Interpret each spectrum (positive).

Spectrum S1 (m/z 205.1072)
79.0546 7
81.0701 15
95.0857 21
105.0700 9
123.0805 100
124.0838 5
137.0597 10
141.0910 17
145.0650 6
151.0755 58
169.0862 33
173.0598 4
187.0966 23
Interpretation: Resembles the [M+H]+ spectrum of Hydroxysebacic acid (O=C(O)CCCCCCC(O)CC(=O)O, m/z 219.1227); the precursor differs by -CH2. (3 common, 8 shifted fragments) That gives C9H16O5 ([M+H]+). The link is tentative. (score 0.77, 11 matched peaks). tR 89 s.
Peak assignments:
- 79.0546 = C6H7+ (loss of C3H10O5)
- 81.0701 = C6H9+ (loss of C3H8O5)
- 95.0857 = C7H11+ (loss of C2H6O5)
- 105.0700 = C8H9+ (loss of CH8O5)
- 141.0910 = C8H13O2+ (loss of CH2O2 + H2O)
- 151.0755 = C9H11O2+ (loss of 3 H2O)
- 169.0862 = C9H13O3+ (loss of 2 H2O)
- 187.0966 = C9H15O4+ (loss of H2O)

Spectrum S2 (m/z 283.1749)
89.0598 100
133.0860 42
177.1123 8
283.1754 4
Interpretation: [M+H]+ of Hexaethylene glycol (C12H26O7); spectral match. OCCOCCOCCOCCOCCOCCO. tR 92 s.
Peak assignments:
- 89.0598 = C4H9O2+ from *CCOCCO
- 133.0860 = C6H13O3+ from *CCOCCOCCO
- 177.1123 = C8H17O4+ from *CCOCCOCCOCCO
- 283.1754 = precursor

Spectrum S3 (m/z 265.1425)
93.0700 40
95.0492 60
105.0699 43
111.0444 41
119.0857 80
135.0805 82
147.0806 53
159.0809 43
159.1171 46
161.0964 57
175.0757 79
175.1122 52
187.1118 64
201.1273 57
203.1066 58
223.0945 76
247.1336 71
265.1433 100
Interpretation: The ion is C15H21O4+. Confidence 1.00. tR 93 s.
Peak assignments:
- 93.0700 = C7H9+ (loss of C8H12O4)
- 95.0492 = C6H7O+ (loss of C9H14O3)
- 105.0699 = C8H9+ (loss of C7H12O4)
- 111.0444 = C6H7O2+ (loss of C9H14O2)
- 119.0857 = C9H11+ (loss of C6H10O4)
- 135.0805 = C9H11O+ (loss of C6H10O3)
- 147.0806 = C10H11O+ (loss of C5H10O3)
- 159.0809 = C11H11O+ (loss of C4H10O3)
- 159.1171 = C12H15+ (loss of C3H6O4)
- 161.0964 = C11H13O+ (loss of C4H8O3)
- 175.0757 = C11H11O2+ (loss of C4H10O2)
- 175.1122 = C12H15O+ (loss of C3H6O3)
- 187.1118 = C13H15O+ (loss of C2H6O3)
- 201.1273 = C14H17O+ (loss of CH2O2 + H2O)
- 203.1066 = C13H15O2+ (loss of C2H6O2)
- 247.1336 = C15H19O3+ (loss of H2O)
- 265.1433 = precursor

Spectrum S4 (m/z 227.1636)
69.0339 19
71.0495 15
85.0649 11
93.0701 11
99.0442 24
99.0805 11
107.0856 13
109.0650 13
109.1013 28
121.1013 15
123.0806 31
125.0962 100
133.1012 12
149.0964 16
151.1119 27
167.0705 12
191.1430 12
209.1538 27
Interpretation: Ion C13H23O3+, likely [M+H]+ of C13H22O3; structure open. Confidence 0.99. tR 95 s.
Peak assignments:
- 69.0339 = C4H5O+ (loss of C9H18O2)
- 71.0495 = C4H7O+ (loss of C9H16O2)
- 85.0649 = C5H9O+ (loss of C8H14O2)
- 93.0701 = C7H9+ (loss of C6H14O3)
- 99.0442 = C5H7O2+ (loss of C8H16O)
- 99.0805 = C6H11O+ (loss of C7H12O2)
- 107.0856 = C8H11+ (loss of C5H12O3)
- 109.0650 = C7H9O+ (loss of C6H14O2)
- 109.1013 = C8H13+ (loss of C5H10O3)
- 133.1012 = C10H13+ (loss of C3H10O3)
- 149.0964 = C10H13O+ (loss of C3H10O2)
- 151.1119 = C10H15O+ (loss of C3H8O2)
- 191.1430 = C13H19O+ (loss of 2 H2O)
- 209.1538 = C13H21O2+ (loss of H2O)

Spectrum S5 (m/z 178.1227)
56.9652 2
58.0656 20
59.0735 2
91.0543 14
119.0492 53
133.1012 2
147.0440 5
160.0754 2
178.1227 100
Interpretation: The ion is C11H16NO+. Confidence 1.00. tR 95 s.
Peak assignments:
- 58.0656 = C3H8N+ (loss of C8H8O)
- 91.0543 = C7H7+ (loss of C4H9NO)
- 119.0492 = C8H7O+ (loss of C3H9N)
- 178.1227 = precursor
Chance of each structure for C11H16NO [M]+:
- (2-formylphenyl)methyl-trimethylazanium, C[N+](C)(C)Cc1ccccc1C=O (0.16)
- trimethyl(phenacyl)azanium, C[N+](C)(C)CC(=O)c1ccccc1 (0.09)
- (3-formylphenyl)methyl-trimethylazanium, C[N+](C)(C)Cc1cccc(C=O)c1 (0.06)
- something else (0.69)

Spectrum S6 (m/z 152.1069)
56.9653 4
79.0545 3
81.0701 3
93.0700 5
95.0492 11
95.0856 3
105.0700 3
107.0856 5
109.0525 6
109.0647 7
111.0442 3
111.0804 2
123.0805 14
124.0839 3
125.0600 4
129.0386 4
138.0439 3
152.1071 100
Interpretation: Ion C9H14NO+, likely [M+H]+ of C9H13NO; structure open. Confidence 0.95. tR 95 s.
Peak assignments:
- 79.0545 = C6H7+ (loss of C3H7NO)
- 81.0701 = C6H9+ (loss of C3H5NO)
- 93.0700 = C7H9+ (loss of C2H5NO)
- 95.0492 = C6H7O+ (loss of C3H7N)
- 95.0856 = C7H11+ (loss of C2H3NO)
- 105.0700 = C8H9+ (loss of CH5NO)
- 107.0856 = C8H11+ (loss of CH3NO)
- 109.0525 = C6H7NO+•
- 109.0647 = C7H9O+ (loss of C2H5N)
- 111.0804 = C7H11O+ (loss of C2H3N)
- 152.1071 = precursor

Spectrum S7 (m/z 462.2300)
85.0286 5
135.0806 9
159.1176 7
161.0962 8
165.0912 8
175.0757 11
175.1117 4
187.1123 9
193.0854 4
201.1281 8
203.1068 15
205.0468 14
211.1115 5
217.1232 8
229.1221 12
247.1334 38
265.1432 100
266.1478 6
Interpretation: Ion C21H36NO10+, likely [M+NH4]+ of C21H32O10; structure open. Class: Prenol lipids. Confidence 0.98. tR 96 s.
Peak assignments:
- 85.0286 = C4H5O2+
- 135.0806 = C9H11O+
- 159.1176 = C12H15+
- 161.0962 = C11H13O+
- 165.0912 = C10H13O2+
- 175.0757 = C11H11O2+
- 175.1117 = C12H15O+
- 187.1123 = C13H15O+
- 193.0854 = C11H13O3+
- 201.1281 = C14H17O+
- 203.1068 = C13H15O2+
- 211.1115 = C15H15O+
- 217.1232 = C14H17O2+
- 229.1221 = C15H17O2+
- 247.1334 = C15H19O3+
- 265.1432 = C15H21O4+ (loss of C6H15NO6)
Chance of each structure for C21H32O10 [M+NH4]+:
- dihydrophaseic acid 4-O-glucoside, CC(C=CC1(O)C2(C)COC1(C)CC(OC1OC(CO)C(O)C(O)C1O)C2)=CC(=O)O (0.27)
- CC1C2(OC3OC(CO)C(O)C(O)C3O)CC34CC(=O)OC3(CC(O)C4C)C1(C)CO2 (0.05)
- something else (0.68)

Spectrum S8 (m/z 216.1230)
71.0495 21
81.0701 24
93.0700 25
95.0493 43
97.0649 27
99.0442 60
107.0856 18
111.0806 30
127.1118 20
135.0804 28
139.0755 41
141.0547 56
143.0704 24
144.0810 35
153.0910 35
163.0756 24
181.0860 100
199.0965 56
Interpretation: The ion is C10H18NO4+. Confidence 1.00. tR 96 s.
Peak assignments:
- 71.0495 = C4H7O+ (loss of C6H11NO3)
- 81.0701 = C6H9+ (loss of C4H9NO4)
- 93.0700 = C7H9+ (loss of C3H9NO4)
- 95.0493 = C6H7O+ (loss of C4H11NO3)
- 97.0649 = C6H9O+ (loss of C4H9NO3)
- 99.0442 = C5H7O2+ (loss of C5H11NO2)
- 107.0856 = C8H11+ (loss of C2H7NO4)
- 111.0806 = C7H11O+ (loss of C3H7NO3)
- 127.1118 = C8H15O+ (loss of C2H3NO3)
- 135.0804 = C9H11O+ (loss of CH7NO3)
- 139.0755 = C8H11O2+ (loss of C2H7NO2)
- 141.0547 = C7H9O3+ (loss of C3H9NO)
- 143.0704 = C7H11O3+ (loss of C3H7NO)
- 153.0910 = C9H13O2+ (loss of CH5NO2)
- 163.0756 = C10H11O2+ (loss of 2 H2O + NH3)
- 181.0860 = C10H13O3+ (loss of H2O + NH3)
- 199.0965 = C10H15O4+ (loss of NH3)

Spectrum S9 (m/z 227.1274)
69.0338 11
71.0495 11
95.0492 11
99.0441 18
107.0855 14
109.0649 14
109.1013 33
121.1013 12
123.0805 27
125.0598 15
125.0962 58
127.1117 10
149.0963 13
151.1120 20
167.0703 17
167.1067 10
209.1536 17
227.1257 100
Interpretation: Unknown. tR 97 s.

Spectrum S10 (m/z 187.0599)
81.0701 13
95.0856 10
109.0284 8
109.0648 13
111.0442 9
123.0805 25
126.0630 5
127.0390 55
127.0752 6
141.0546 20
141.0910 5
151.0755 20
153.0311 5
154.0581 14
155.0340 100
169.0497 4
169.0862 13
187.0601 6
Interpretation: Ion C8H11O5+, likely [M+H]+ of C8H10O5; structure open. Confidence 0.95. tR 97 s.
Peak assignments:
- 81.0701 = C6H9+ (loss of C2H2O5)
- 109.0284 = C6H5O2+ (loss of C2H6O3)
- 109.0648 = C7H9O+ (loss of CH2O4)
- 111.0442 = C6H7O2+ (loss of C2H4O3)
- 127.0390 = C6H7O3+ (loss of C2H4O2)
- 141.0546 = C7H9O3+ (loss of CH2O2)
- 155.0340 = C7H7O4+ (loss of CH4O)
- 169.0497 = C8H9O4+ (loss of H2O)
- 187.0601 = precursor
Chance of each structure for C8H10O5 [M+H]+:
- 5,6-dimethoxybenzene-1,2,4-triol, COc1c(O)cc(O)c(O)c1OC (0.08)
- 3,6-dimethoxybenzene-1,2,4-triol, COc1cc(O)c(OC)c(O)c1O (in silico) (0.07)
- 2,4-dimethoxybenzene-1,3,5-triol, COc1c(O)cc(O)c(OC)c1O (0.04)
- 4R-Talactone B, COC(=O)CC1=C(O)C(=O)OC1C (0.04)
- something else (0.77)

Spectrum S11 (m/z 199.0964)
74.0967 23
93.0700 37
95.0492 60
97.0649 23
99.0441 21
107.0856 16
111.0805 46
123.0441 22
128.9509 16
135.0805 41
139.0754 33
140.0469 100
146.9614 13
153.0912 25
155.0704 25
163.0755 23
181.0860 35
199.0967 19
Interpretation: The ion is C10H15O4+. Confidence 1.00. tR 98 s.
Peak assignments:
- 93.0700 = C7H9+ (loss of C3H6O4)
- 95.0492 = C6H7O+ (loss of C4H8O3)
- 97.0649 = C6H9O+ (loss of C4H6O3)
- 99.0441 = C5H7O2+ (loss of C5H8O2)
- 107.0856 = C8H11+ (loss of C2H4O4)
- 111.0805 = C7H11O+ (loss of C3H4O3)
- 123.0441 = C7H7O2+ (loss of C3H8O2)
- 135.0805 = C9H11O+ (loss of CH2O2 + H2O)
- 139.0754 = C8H11O2+ (loss of C2H4O2)
- 140.0469 = C7H8O3+•
- 153.0912 = C9H13O2+ (loss of CH2O2)
- 155.0704 = C8H11O3+ (loss of C2H4O)
- 163.0755 = C10H11O2+ (loss of 2 H2O)
- 181.0860 = C10H13O3+ (loss of H2O)
- 199.0967 = precursor

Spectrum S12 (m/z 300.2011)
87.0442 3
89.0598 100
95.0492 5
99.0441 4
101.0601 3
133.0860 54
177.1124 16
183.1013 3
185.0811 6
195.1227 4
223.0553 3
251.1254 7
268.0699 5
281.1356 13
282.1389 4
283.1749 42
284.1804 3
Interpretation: Best structure, with high confidence: Hexaethylene glycol, OCCOCCOCCOCCOCCOCCO (C12H26O7, [M+NH4]+). Class: Organooxygen compounds. Confidence 0.91. tR 99 s.
Peak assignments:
- 89.0598 = C4H9O2+ from *CCOCCO
- 95.0492 = C6H7O+
- 133.0860 = C6H13O3+ from *CCOCCOCCO
- 283.1749 = C12H27O7+ (loss of NH3)
Chance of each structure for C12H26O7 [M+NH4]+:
- Hexaethylene glycol, OCCOCCOCCOCCOCCOCCO (0.91)
- something else (0.09)

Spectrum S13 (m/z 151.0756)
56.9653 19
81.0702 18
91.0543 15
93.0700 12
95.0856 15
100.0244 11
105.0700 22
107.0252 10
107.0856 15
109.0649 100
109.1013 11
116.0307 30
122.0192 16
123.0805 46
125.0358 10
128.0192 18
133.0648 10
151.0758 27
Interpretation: The ion is C9H11O2+. Confidence 0.99. tR 100 s.
Peak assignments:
- 81.0702 = C6H9+ (loss of C3H2O2)
- 91.0543 = C7H7+ (loss of C2H4O2)
- 93.0700 = C7H9+ (loss of C2H2O2)
- 95.0856 = C7H11+ (loss of C2O2)
- 105.0700 = C8H9+ (loss of CH2O2)
- 107.0856 = C8H11+ (loss of CO2)
- 109.0649 = C7H9O+ (loss of C2H2O)
- 133.0648 = C9H9O+ (loss of H2O)
- 151.0758 = precursor

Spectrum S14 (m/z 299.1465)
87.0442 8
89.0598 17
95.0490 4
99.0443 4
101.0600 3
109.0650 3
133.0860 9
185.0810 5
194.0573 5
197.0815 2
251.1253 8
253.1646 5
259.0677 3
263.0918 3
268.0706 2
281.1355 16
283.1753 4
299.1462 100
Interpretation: Ion C13H24NaO6+, likely [M+Na]+ of C13H24O6; structure open. Confidence 0.90. tR 100 s.
Peak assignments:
- 87.0442 = C4H7O2+
- 89.0598 = C4H9O2+
- 95.0490 = C6H7O+
- 99.0443 = C5H7O2+
- 101.0600 = C5H9O2+ (loss of C8H15NaO4)
- 109.0650 = C7H9O+ (loss of C6H15NaO5)
- 133.0860 = C6H13O3+ (loss of C7H11NaO3)
- 185.0810 = C9H13O4+ (loss of C4H11NaO2)
- 197.0815 = C10H13O4+ (loss of C3H11NaO2)
- 251.1253 = C12H20NaO4+ (loss of CH4O2)
- 281.1355 = C13H22NaO5+ (loss of H2O)
- 299.1462 = precursor

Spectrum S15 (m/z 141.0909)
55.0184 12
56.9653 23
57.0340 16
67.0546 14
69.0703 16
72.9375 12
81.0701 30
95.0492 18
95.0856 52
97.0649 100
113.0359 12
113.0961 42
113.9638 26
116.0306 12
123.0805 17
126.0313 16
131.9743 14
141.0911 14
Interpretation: The ion is C8H13O2+. Confidence 0.99. tR 101 s.
Peak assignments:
- 55.0184 = C3H3O+ (loss of C5H10O)
- 57.0340 = C3H5O+ (loss of C5H8O)
- 67.0546 = C5H7+ (loss of C3H6O2)
- 69.0703 = C5H9+ (loss of C3H4O2)
- 81.0701 = C6H9+ (loss of C2H4O2)
- 95.0492 = C6H7O+ (loss of C2H6O)
- 95.0856 = C7H11+ (loss of CH2O2)
- 97.0649 = C6H9O+ (loss of C2H4O)
- 113.0961 = C7H13O+ (loss of CO)
- 141.0911 = precursor
Chance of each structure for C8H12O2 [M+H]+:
- 3,5,5-Trimethyl-1,2-cyclopentanedione, CC1CC(C)(C)C(=O)C1=O (0.08)
- Dimedone, CC1(C)CC(=O)CC(=O)C1 (0.07)
- 4-propan-2-ylcyclopentane-1,3-dione, CC(C)C1CC(=O)CC1=O (0.04)
- 3-ethyl-4-methylcyclopentane-1,2-dione, CCC1C(=O)C(=O)CC1C (0.04)
- Vinylcyclohexene dioxide, C1CC2OC2CC1C1CO1 (0.04)
- something else (0.73)

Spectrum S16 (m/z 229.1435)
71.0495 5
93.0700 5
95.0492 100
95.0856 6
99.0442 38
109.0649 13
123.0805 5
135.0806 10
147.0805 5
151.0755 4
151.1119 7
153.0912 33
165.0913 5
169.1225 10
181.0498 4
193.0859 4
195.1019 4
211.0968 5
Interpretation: Ion C12H21O4+, likely [M+H]+ of C12H20O4; structure open. Confidence 0.95. tR 102 s.
Peak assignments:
- 71.0495 = C4H7O+ (loss of C8H14O3)
- 93.0700 = C7H9+ (loss of C5H12O4)
- 95.0492 = C6H7O+ (loss of C6H14O3)
- 95.0856 = C7H11+ (loss of C5H10O4)
- 99.0442 = C5H7O2+ (loss of C7H14O2)
- 109.0649 = C7H9O+ (loss of C5H12O3)
- 135.0806 = C9H11O+ (loss of C3H10O3)
- 147.0805 = C10H11O+ (loss of C2H10O3)
- 151.1119 = C10H15O+ (loss of C2H6O3)
- 153.0912 = C9H13O2+ (loss of C3H8O2)
- 165.0913 = C10H13O2+ (loss of C2H8O2)
- 169.1225 = C10H17O2+ (loss of C2H4O2)
- 195.1019 = C11H15O3+ (loss of CH6O)

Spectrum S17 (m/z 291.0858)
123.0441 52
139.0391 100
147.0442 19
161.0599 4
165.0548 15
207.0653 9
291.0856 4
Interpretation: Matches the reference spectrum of epicatechin. Formula C15H14O6, ion [M+H]+, structure Oc1cc(O)c2c(c1)OC(c1ccc(O)c(O)c1)C(O)C2. Could also be 3`,4,4`,5,7-Pentahydroxyflavan (Oc1cc(O)c2c(c1)OC(c1ccc(O)c(O)c1)CC2O). tR 103 s.
Peak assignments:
- 123.0441 = C7H7O2+ (loss of C8H8O4)
- 139.0391 = C7H7O3+ (loss of C8H8O3)
- 147.0442 = C9H7O2+ (loss of C6H8O4)
- 161.0599 = C10H9O2+ (loss of C5H6O4)
- 165.0548 = C9H9O3+ (loss of C6H6O3)
- 207.0653 = C11H11O4+ (loss of C4H4O2)
- 291.0856 = precursor

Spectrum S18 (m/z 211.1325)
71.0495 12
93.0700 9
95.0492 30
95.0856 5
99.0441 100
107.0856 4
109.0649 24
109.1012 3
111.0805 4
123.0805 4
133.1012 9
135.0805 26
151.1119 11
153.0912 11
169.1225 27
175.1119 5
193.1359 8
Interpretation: The ion is C12H19O3+. Confidence 1.00. tR 106 s.
Peak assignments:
- 71.0495 = C4H7O+ (loss of C8H12O2)
- 93.0700 = C7H9+ (loss of C5H10O3)
- 95.0492 = C6H7O+ (loss of C6H12O2)
- 95.0856 = C7H11+ (loss of C5H8O3)
- 99.0441 = C5H7O2+ (loss of C7H12O)
- 109.0649 = C7H9O+ (loss of C5H10O2)
- 133.1012 = C10H13+ (loss of C2H6O3)
- 135.0805 = C9H11O+ (loss of C3H8O2)
- 151.1119 = C10H15O+ (loss of C2H4O2)
- 153.0912 = C9H13O2+ (loss of C3H6O)
- 169.1225 = C10H17O2+ (loss of C2H2O)
- 175.1119 = C12H15O+ (loss of 2 H2O)

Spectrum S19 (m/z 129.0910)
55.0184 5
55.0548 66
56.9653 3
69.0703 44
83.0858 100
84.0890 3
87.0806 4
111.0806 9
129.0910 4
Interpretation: The ion is C7H13O2+. Confidence 1.00. tR 108 s.
Peak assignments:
- 55.0184 = C3H3O+ (loss of C4H10O)
- 55.0548 = C4H7+ (loss of C3H6O2)
- 69.0703 = C5H9+ (loss of C2H4O2)
- 83.0858 = C6H11+ (loss of CH2O2)
- 111.0806 = C7H11O+ (loss of H2O)
- 129.0910 = precursor

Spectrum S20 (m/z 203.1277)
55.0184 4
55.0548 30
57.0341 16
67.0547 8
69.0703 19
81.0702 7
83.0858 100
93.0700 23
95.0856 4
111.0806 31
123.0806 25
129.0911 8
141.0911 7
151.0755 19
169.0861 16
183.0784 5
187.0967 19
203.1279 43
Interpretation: The ion is C10H19O4+. Confidence 1.00. tR 108 s.
Peak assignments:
- 55.0548 = C4H7+ (loss of C6H12O4)
- 57.0341 = C3H5O+ (loss of C7H14O3)
- 67.0547 = C5H7+ (loss of C5H12O4)
- 69.0703 = C5H9+ (loss of C5H10O4)
- 81.0702 = C6H9+ (loss of C4H10O4)
- 83.0858 = C6H11+ (loss of C4H8O4)
- 93.0700 = C7H9+ (loss of C3H10O4)
- 95.0856 = C7H11+ (loss of C3H8O4)
- 111.0806 = C7H11O+ (loss of C3H8O3)
- 129.0911 = C7H13O2+ (loss of C3H6O2)
- 141.0911 = C8H13O2+ (loss of C2H6O2)
- 151.0755 = C9H11O2+ (loss of CH8O2)
- 169.0861 = C9H13O3+ (loss of CH6O)
- 187.0967 = C9H15O4+ (loss of CH4)
- 203.1279 = precursor
Chance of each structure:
- O=C(CCCCCCO)OCC(O)CO as [M+H-H2O]+ (in silico) (0.11)
- 2,3-dihydroxypropyl hept-4-enoate, CCC=CCCC(=O)OCC(O)CO as [M+H]+ (0.04)
- something else (0.85)

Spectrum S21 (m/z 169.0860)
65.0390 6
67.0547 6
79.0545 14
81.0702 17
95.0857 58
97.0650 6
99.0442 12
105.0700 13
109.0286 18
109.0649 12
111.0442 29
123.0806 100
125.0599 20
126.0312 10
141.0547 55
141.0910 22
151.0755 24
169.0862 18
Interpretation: The ion is C9H13O3+. Confidence 1.00. tR 109 s.
Peak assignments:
- 65.0390 = C5H5+ (loss of C4H8O3)
- 67.0547 = C5H7+ (loss of C4H6O3)
- 79.0545 = C6H7+ (loss of C3H6O3)
- 81.0702 = C6H9+ (loss of C3H4O3)
- 95.0857 = C7H11+ (loss of C2H2O3)
- 97.0650 = C6H9O+ (loss of C3H4O2)
- 99.0442 = C5H7O2+ (loss of C4H6O)
- 105.0700 = C8H9+ (loss of CH2O2 + H2O)
- 109.0286 = C6H5O2+ (loss of C3H8O)
- 109.0649 = C7H9O+ (loss of C2H4O2)
- 111.0442 = C6H7O2+ (loss of C3H6O)
- 125.0599 = C7H9O2+ (loss of C2H4O)
- 126.0312 = C6H6O3+•
- 141.0547 = C7H9O3+ (loss of C2H4)
- 141.0910 = C8H13O2+ (loss of CO)
- 151.0755 = C9H11O2+ (loss of H2O)
- 169.0862 = precursor

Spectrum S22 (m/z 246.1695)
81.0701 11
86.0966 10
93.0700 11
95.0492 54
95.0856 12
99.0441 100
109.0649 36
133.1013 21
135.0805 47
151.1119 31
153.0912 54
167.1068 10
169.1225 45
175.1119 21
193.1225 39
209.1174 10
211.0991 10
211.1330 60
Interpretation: The ion is C12H24NO4+. Confidence 1.00. tR 109 s.
Peak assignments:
- 81.0701 = C6H9+ (loss of C6H15NO4)
- 93.0700 = C7H9+ (loss of C5H15NO4)
- 95.0492 = C6H7O+ (loss of C6H17NO3)
- 95.0856 = C7H11+ (loss of C5H13NO4)
- 99.0441 = C5H7O2+ (loss of C7H17NO2)
- 109.0649 = C7H9O+ (loss of C5H15NO3)
- 133.1013 = C10H13+ (loss of C2H11NO4)
- 135.0805 = C9H11O+ (loss of C3H13NO3)
- 151.1119 = C10H15O+ (loss of C2H9NO3)
- 153.0912 = C9H13O2+ (loss of C3H11NO2)
- 167.1068 = C10H15O2+ (loss of C2H9NO2)
- 169.1225 = C10H17O2+ (loss of C2H7NO2)
- 175.1119 = C12H15O+ (loss of H9NO3)
- 193.1225 = C12H17O2+ (loss of 2 H2O + NH3)
- 211.1330 = C12H19O3+ (loss of H2O + NH3)

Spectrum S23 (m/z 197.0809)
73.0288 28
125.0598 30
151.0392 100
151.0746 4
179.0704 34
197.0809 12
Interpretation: The ion is C10H13O4+. Class: Organooxygen compounds. Confidence 1.00. tR 111 s.
Peak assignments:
- 73.0288 = C3H5O2+ (loss of C7H8O2)
- 125.0598 = C7H9O2+ (loss of C3H4O2)
- 151.0392 = C8H7O3+ (loss of C2H6O)
- 179.0704 = C10H11O3+ (loss of H2O)
- 197.0809 = precursor

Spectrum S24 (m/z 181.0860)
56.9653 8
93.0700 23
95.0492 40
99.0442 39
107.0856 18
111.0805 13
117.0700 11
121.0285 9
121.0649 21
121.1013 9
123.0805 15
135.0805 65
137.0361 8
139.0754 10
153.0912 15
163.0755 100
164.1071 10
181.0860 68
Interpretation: The ion is C10H13O3+. Confidence 1.00. tR 111 s.
Peak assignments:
- 93.0700 = C7H9+ (loss of C3H4O3)
- 95.0492 = C6H7O+ (loss of C4H6O2)
- 99.0442 = C5H7O2+ (loss of C5H6O)
- 107.0856 = C8H11+ (loss of C2H2O3)
- 111.0805 = C7H11O+ (loss of C3H2O2)
- 117.0700 = C9H9+ (loss of CH2O2 + H2O)
- 121.0285 = C7H5O2+ (loss of C3H8O)
- 121.0649 = C8H9O+ (loss of C2H4O2)
- 135.0805 = C9H11O+ (loss of CH2O2)
- 139.0754 = C8H11O2+ (loss of C2H2O)
- 153.0912 = C9H13O2+ (loss of CO)
- 163.0755 = C10H11O2+ (loss of H2O)
- 181.0860 = precursor

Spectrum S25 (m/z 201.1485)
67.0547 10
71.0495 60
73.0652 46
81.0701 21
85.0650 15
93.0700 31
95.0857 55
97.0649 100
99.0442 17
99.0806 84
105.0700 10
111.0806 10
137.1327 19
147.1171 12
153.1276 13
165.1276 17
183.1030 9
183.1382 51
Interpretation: Ion C11H21O3+, likely [M+H]+ of C11H20O3; structure open. Confidence 0.87. tR 112 s.
Peak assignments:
- 67.0547 = C5H7+ (loss of C6H14O3)
- 71.0495 = C4H7O+ (loss of C7H14O2)
- 73.0652 = C4H9O+ (loss of C7H12O2)
- 81.0701 = C6H9+ (loss of C5H12O3)
- 85.0650 = C5H9O+ (loss of C6H12O2)
- 93.0700 = C7H9+ (loss of C4H12O3)
- 95.0857 = C7H11+ (loss of C4H10O3)
- 97.0649 = C6H9O+ (loss of C5H12O2)
- 99.0442 = C5H7O2+ (loss of C6H14O)
- 99.0806 = C6H11O+ (loss of C5H10O2)
- 105.0700 = C8H9+ (loss of C3H12O3)
- 111.0806 = C7H11O+ (loss of C4H10O2)
- 137.1327 = C10H17+ (loss of CH2O2 + H2O)
- 147.1171 = C11H15+ (loss of 3 H2O)
- 153.1276 = C10H17O+ (loss of CH4O2)
- 165.1276 = C11H17O+ (loss of 2 H2O)
- 183.1382 = C11H19O2+ (loss of H2O)

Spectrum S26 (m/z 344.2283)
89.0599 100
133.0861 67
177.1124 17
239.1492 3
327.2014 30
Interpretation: Best structure, with high confidence: heptaethylene glycol, OCCOCCOCCOCCOCCOCCOCCO (C14H30O8, [M+NH4]+). Class: Organooxygen compounds. Confidence 0.96. tR 112 s.
Peak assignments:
- 89.0599 = C4H9O2+ from *CCOCCO
- 133.0861 = C6H13O3+ from *CCOCCOCCO
- 177.1124 = C8H17O4+ from *CCOCCOCCOCCO
- 327.2014 = C14H31O8+ (loss of NH3)
Chance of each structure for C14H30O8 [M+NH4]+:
- heptaethylene glycol, OCCOCCOCCOCCOCCOCCOCCO (0.96)
- something else (0.04)

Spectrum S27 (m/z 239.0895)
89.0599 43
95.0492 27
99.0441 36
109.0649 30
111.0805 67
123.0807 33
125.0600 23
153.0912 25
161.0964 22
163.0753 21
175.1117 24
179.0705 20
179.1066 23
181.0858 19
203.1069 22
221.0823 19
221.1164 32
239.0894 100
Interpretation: The ion is C10H16NaO5+. Another ion of the same compound would help confirm this. Confidence 0.97. tR 113 s.
Peak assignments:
- 89.0599 = C4H9O2+ (loss of C6H7NaO3)
- 95.0492 = C6H7O+ (loss of C4H9NaO4)
- 99.0441 = C5H7O2+ (loss of C5H9NaO3)
- 109.0649 = C7H9O+ (loss of C3H7NaO4)
- 111.0805 = C7H11O+ (loss of C3H5NaO4)
- 125.0600 = C7H9O2+ (loss of C3H7NaO3)
- 153.0912 = C9H13O2+ (loss of CH3NaO3)
- 163.0753 = C10H11O2+ (loss of H5NaO3)
- 179.0705 = C10H11O3+ (loss of H5NaO2)
- 181.0858 = C10H13O3+ (loss of H3NaO2)
- 239.0894 = precursor

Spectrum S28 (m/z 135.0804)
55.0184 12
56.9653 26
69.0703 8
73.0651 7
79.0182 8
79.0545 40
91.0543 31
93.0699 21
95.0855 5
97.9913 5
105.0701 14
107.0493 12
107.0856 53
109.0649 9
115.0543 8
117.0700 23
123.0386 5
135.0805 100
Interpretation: The ion is C9H11O+. Confidence 1.00. tR 115 s.
Peak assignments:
- 55.0184 = C3H3O+ (loss of C6H8)
- 69.0703 = C5H9+ (loss of C4H2O)
- 79.0182 = C5H3O+ (loss of C4H8)
- 79.0545 = C6H7+ (loss of C3H4O)
- 91.0543 = C7H7+ (loss of C2H4O)
- 93.0699 = C7H9+ (loss of C2H2O)
- 105.0701 = C8H9+ (loss of CH2O)
- 107.0493 = C7H7O+ (loss of C2H4)
- 107.0856 = C8H11+ (loss of CO)
- 109.0649 = C7H9O+ (loss of C2H2)
- 117.0700 = C9H9+ (loss of H2O)
- 135.0805 = precursor

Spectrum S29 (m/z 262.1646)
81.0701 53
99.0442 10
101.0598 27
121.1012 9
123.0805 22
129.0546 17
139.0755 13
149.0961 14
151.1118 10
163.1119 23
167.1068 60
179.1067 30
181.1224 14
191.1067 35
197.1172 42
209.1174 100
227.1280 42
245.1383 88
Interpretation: Ion C12H24NO5+, likely [M+NH4]+ of C12H20O5; structure open. Confidence 1.00. tR 115 s.
Peak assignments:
- 81.0701 = C6H9+ (loss of C6H15NO5)
- 99.0442 = C5H7O2+ (loss of C7H17NO3)
- 101.0598 = C5H9O2+ (loss of C7H15NO3)
- 129.0546 = C6H9O3+ (loss of C6H15NO2)
- 139.0755 = C8H11O2+ (loss of C4H13NO3)
- 149.0961 = C10H13O+ (loss of C2H11NO4)
- 151.1118 = C10H15O+ (loss of C2H9NO4)
- 163.1119 = C11H15O+ (loss of CH9NO4)
- 167.1068 = C10H15O2+ (loss of C2H9NO3)
- 179.1067 = C11H15O2+ (loss of CH9NO3)
- 181.1224 = C11H17O2+ (loss of CH7NO3)
- 191.1067 = C12H15O2+ (loss of H9NO3)
- 197.1172 = C11H17O3+ (loss of CH7NO2)
- 209.1174 = C12H17O3+ (loss of 2 H2O + NH3)
- 227.1280 = C12H19O4+ (loss of H2O + NH3)
- 245.1383 = C12H21O5+ (loss of NH3)

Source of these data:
Species: Homo sapiens
Acquired on: Q Exactive
Study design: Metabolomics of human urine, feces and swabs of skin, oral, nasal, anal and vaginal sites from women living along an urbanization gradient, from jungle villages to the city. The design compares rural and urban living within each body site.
Method: C18 positive ESI, Q Exactive
Material: oral cavity
Clinical group: healthy
Extract: ethanol-water (9:1)
Project: Amerindians UrbanizationGradient
Accession: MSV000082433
